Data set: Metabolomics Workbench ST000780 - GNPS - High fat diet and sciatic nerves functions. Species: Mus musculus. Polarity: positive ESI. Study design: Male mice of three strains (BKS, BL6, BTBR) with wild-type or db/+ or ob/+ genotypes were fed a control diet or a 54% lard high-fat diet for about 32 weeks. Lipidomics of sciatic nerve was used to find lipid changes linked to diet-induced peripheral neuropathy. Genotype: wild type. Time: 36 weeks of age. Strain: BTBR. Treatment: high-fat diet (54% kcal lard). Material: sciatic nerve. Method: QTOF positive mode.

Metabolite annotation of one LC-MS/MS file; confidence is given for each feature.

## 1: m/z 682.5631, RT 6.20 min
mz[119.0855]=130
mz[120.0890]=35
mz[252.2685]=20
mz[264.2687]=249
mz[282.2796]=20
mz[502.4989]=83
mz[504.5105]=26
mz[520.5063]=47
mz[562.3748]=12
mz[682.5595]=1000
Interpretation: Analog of HexCer 36:2;O2; mass difference -44.0262, -C2H4O. So [M+H]+ of C40H75NO7. The formula is firmer than the structure.

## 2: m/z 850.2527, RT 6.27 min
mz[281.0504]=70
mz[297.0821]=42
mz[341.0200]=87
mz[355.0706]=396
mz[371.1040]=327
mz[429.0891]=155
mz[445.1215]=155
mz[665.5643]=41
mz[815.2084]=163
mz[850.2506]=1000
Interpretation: Unassigned.

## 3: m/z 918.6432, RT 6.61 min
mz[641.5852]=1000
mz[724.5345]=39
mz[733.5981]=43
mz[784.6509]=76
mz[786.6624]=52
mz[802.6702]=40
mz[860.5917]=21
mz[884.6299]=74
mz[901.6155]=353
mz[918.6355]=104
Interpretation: No confident match or formula.

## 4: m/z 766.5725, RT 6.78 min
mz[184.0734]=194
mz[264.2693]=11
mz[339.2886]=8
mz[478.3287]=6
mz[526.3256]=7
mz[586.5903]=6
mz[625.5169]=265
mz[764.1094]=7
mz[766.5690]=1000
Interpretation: ether phosphatidylcholine; PC O-36:5; C44H80NO7P; [M+H]+.
